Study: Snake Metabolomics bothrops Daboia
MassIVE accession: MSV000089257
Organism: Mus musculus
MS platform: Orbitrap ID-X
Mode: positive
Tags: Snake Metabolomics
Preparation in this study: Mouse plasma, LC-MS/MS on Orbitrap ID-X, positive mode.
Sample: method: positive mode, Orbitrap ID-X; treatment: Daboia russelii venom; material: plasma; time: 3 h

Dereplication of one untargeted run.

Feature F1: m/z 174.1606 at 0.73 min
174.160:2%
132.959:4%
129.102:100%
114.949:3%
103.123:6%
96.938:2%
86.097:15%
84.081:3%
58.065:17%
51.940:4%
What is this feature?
Composition C8H20N3O+; not identified further. (p = 0.98).
Assigned peaks: 58.065: C3H8N+; 86.097: C5H12N+; 103.123: C5H15N2+; 129.102: C6H13N2O+; 174.160: C8H20N3O+ (precursor)
Chance of each structure for C8H19N3O [M+H]+: 1-[3-(dimethylamino)propyl]-3-ethylurea, CCNC(=O)NCCCN(C)C (0.30); 3-[3-(dimethylamino)propyl]-1,1-dimethylurea, CN(C)CCCNC(=O)N(C)C (0.03); none of these (0.67)

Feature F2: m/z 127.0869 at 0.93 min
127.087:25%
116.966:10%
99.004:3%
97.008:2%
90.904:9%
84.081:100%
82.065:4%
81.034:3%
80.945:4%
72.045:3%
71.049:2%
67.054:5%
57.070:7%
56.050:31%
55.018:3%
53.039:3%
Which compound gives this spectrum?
C6H11N2O+; most likely C6H10N2O as [M+H]+. No structure assigned. (p = 0.90).
Assigned peaks: 56.050: C3H6N+; 57.070: C4H9+; 67.054: C5H7+; 84.081: C5H10N+; 127.087: C6H11N2O+ (precursor)
Chance of each structure for C6H10N2O [M+H]+: C=CC1NC(=O)NC1C (in silico) (0.14); 4-ethyl-5,6-dihydro-1H-pyrimidin-2-one, CCC1=NC(=O)NCC1 (0.10); 5-ethyl-3,4-dihydro-1H-pyrimidin-2-one, CCC1=CNC(=O)NC1 (0.06); 5-ethyl-4-methyl-1,3-oxazol-2-amine, CCc1oc(N)nc1C (0.04); 4-ethyl-5-methyl-1,3-oxazol-2-amine, CCc1nc(N)oc1C (0.04); none of these (0.62)

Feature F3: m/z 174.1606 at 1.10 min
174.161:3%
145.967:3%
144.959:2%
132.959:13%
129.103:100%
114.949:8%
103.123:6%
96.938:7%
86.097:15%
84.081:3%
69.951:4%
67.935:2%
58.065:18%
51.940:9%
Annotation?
Composition C8H20N3O+; not identified further. (p = 0.98).
Assigned peaks: 58.065: C3H8N+; 86.097: C5H12N+; 103.123: C5H15N2+; 129.103: C6H13N2O+; 174.161: C8H20N3O+ (precursor)
Chance of each structure for C8H19N3O [M+H]+: 1-[3-(dimethylamino)propyl]-3-ethylurea, CCNC(=O)NCCCN(C)C (0.30); 3-[3-(dimethylamino)propyl]-1,1-dimethylurea, CN(C)CCCNC(=O)N(C)C (0.03); none of these (0.67)

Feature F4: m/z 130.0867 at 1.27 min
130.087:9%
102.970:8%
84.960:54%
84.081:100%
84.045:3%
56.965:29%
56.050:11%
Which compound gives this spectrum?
C6H12NO2+; most likely C6H11NO2 as [M+H]+. No structure assigned. Likely class: Carboxylic acids and derivatives. (p = 1.00).
Assigned peaks: 56.050: C3H6N+; 84.081: C5H10N+; 130.087: C6H12NO2+ (precursor)
Chance of each structure for C6H11NO2 [M+H]+: Pipecolic acid, O=C(O)C1CCCCN1 (0.39); none of these (0.61)

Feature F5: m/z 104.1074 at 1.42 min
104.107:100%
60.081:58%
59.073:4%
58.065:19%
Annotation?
Composition C5H14NO+; not identified further. Likely class: Organonitrogen compounds. Possibly formed in the source. (p = 1.00).
Assigned peaks: 58.065: C3H8N+; 60.081: C3H10N+; 104.107: C5H14NO+ (precursor)

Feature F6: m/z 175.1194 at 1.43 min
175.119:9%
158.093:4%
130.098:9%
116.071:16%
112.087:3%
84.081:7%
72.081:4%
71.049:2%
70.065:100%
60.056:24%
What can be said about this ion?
Arginine, C6H14N4O2, [M+H]+, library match (level 2). SMILES N=C(N)NCCCC(N)C(=O)O. Belongs to Organic acids and derivatives > Carboxylic acids and derivatives.
Assigned peaks: 70.065: C4H8N+; 71.049: C4H7O+; 72.081: C4H10N+; 112.087: C5H10N3+; 116.071: C5H10NO2+ from *CCCC(N)C(=O)O; 130.098: C5H12N3O+; 158.093: C6H12N3O2+; 175.119: C6H15N4O2+ (precursor)

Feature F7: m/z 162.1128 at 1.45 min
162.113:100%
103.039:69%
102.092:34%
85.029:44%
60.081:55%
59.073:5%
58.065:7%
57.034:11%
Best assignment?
Composition C7H16NO3+; not identified further. (p = 1.00).
Assigned peaks: 57.034: C3H5O+; 58.065: C3H8N+; 60.081: C3H10N+; 85.029: C4H5O2+; 102.092: C5H12NO+; 103.039: C4H7O3+; 162.113: C7H16NO3+ (precursor)

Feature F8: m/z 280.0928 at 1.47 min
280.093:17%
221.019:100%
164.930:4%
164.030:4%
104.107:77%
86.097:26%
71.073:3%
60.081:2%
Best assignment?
Glycero-3-phosphocholine, C8H20NO6P, [M+Na]+, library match (level 2). SMILES C[N+](C)(C)CCOP(=O)([O-])OCC(O)CO. Class: Lipids and lipid-like molecules / Glycerophospholipids.
Assigned peaks: 60.081: C3H10N+ protonated trimethylamine; 86.097: C5H12N+; 104.107: C5H14NO+ choline; 221.019: C5H11NaO6P+ from *CCOP(=O)([O-])OCC(O)CO; 280.093: C8H20NNaO6P+ (precursor)

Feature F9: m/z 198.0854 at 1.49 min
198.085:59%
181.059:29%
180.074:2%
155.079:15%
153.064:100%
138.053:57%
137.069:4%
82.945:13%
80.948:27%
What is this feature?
C6H13N3O3, seen as [M+Na]+. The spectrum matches Citrulline, NC(=O)NCCCC(N)C(=O)O (MSI level 2). A positional isomer or stereoisomer could give the same spectrum. Belongs to Organic acids and derivatives / Carboxylic acids and derivatives.
Assigned peaks: 137.069: C5H10N2NaO+; 138.053: C5H9NNaO2+; 153.064: C5H10N2NaO2+; 155.079: C5H12N2NaO2+; 180.074: C6H11N3NaO2+; 181.059: C6H10N2NaO3+; 198.085: C6H13N3NaO3+ (precursor)

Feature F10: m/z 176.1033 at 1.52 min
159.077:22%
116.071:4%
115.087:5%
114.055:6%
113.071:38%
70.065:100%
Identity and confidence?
Citrulline, C6H13N3O3, [M+H]+, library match (level 2). SMILES NC(=O)NCCCC(N)C(=O)O. Belongs to Carboxylic acids and derivatives.
Assigned peaks: 70.065: C4H8N+; 113.071: C5H9N2O+; 114.055: C5H8NO2+; 115.087: C5H11N2O+; 116.071: C5H10NO2+ from *CCCC(N)C(=O)O; 159.077: C6H11N2O3+

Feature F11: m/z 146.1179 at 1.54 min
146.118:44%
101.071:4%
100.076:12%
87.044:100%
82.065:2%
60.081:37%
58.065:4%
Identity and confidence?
Composition C7H16NO2+; not identified further. (p = 1.00).
Assigned peaks: 60.081: C3H10N+; 87.044: C4H7O2+; 100.076: C5H10NO+; 146.118: C7H16NO2+ (precursor)
Chance of each structure for C7H16NO2 [M]+: Acetylcholine, CC(=O)OCC[N+](C)(C)C (0.41); Deoxycarnitine, C[N+](C)(C)CCCC(=O)O (0.13); none of these (0.46)

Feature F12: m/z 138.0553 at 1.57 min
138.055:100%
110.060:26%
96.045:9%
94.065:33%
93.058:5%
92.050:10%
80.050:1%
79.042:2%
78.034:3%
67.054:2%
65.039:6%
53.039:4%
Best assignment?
Composition C7H8NO2+; not identified further. Likely class: Pyridines and derivatives. (p = 1.00).
Assigned peaks: 53.039: C4H5+; 65.039: C5H5+; 67.054: C5H7+; 78.034: C5H4N+; 92.050: C6H6N+; 93.058: C6H7N+•; 94.065: C6H8N+; 96.045: C5H6NO+; 110.060: C6H8NO+; 138.055: C7H8NO2+ (precursor)

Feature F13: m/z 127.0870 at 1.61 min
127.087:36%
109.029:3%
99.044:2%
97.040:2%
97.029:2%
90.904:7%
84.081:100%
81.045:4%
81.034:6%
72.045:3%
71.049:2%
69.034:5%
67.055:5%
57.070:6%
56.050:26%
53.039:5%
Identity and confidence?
C6H11N2O+; most likely C6H10N2O as [M+H]+. No structure assigned. (p = 0.90).
Assigned peaks: 53.039: C4H5+; 56.050: C3H6N+; 57.070: C4H9+; 67.055: C5H7+; 69.034: C4H5O+; 81.034: C5H5O+; 84.081: C5H10N+; 127.087: C6H11N2O+ (precursor)
Chance of each structure for C6H10N2O [M+H]+: C=CC1NC(=O)NC1C (in silico) (0.14); 4-ethyl-5,6-dihydro-1H-pyrimidin-2-one, CCC1=NC(=O)NCC1 (0.10); 5-ethyl-3,4-dihydro-1H-pyrimidin-2-one, CCC1=CNC(=O)NC1 (0.06); 5-ethyl-4-methyl-1,3-oxazol-2-amine, CCc1oc(N)nc1C (0.04); 4-ethyl-5-methyl-1,3-oxazol-2-amine, CCc1nc(N)oc1C (0.04); none of these (0.62)

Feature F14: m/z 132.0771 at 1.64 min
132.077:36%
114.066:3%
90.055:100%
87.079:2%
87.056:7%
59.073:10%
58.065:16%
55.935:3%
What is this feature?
C4H9N3O2, seen as [M+H]+. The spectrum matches Creatine, CN(CC(=O)O)C(=N)N (MSI level 2). Class: Organic acids and derivatives / Carboxylic acids and derivatives.
Assigned peaks: 87.056: C3H7N2O+; 90.055: C3H8NO2+; 114.066: C4H8N3O+; 132.077: C4H10N3O2+ (precursor)

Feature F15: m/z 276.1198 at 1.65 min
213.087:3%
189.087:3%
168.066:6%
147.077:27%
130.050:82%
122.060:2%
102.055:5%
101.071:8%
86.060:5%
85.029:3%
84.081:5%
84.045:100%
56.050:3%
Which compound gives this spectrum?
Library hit: gamma-Glutamylglutamine; C10H17N3O6; [M+H]+; C(=O)(O)C(CCC(N)=O)NC(=O)CCC(N)C(=O)O. The isomer Glu-Gln (NC(=O)CCC(NC(=O)C(N)CCC(=O)O)C(=O)O) fits about as well. Compound class: Organic acids and derivatives / Carboxylic acids and derivatives.
Assigned peaks: 84.045: C4H6NO+; 101.071: C4H9N2O+; 130.050: C5H8NO3+; 147.077: C5H11N2O3+; 168.066: C8H10NO3+

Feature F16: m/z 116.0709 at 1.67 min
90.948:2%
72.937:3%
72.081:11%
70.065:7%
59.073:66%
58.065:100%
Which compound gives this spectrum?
Composition C5H10NO2+; not identified further. Possibly formed in the source. (p = 1.00).
Assigned peaks: 58.065: C3H8N+; 70.065: C4H8N+; 72.081: C4H10N+

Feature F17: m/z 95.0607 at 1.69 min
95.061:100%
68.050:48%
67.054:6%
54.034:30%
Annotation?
Composition C5H7N2+; not identified further. (p = 0.92).
Assigned peaks: 54.034: C3H4N+; 68.050: C4H6N+; 95.061: C5H7N2+ (precursor)

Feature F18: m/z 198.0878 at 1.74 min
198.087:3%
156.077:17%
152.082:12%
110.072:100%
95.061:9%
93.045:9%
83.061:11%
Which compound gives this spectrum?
N-Acetylhistidine, C8H11N3O3, [M+H]+, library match (level 2). SMILES CC(=O)NC(Cc1cnc[nH]1)C(=O)O. Class: Organic acids and derivatives > Carboxylic acids and derivatives.
Assigned peaks: 83.061: C4H7N2+ from *Cc1cnc[nH]1; 93.045: C5H5N2+; 95.061: C5H7N2+; 110.072: C5H8N3+ histidine immonium; 152.082: C7H10N3O+; 156.077: C6H10N3O2+; 198.087: C8H12N3O3+ (precursor)
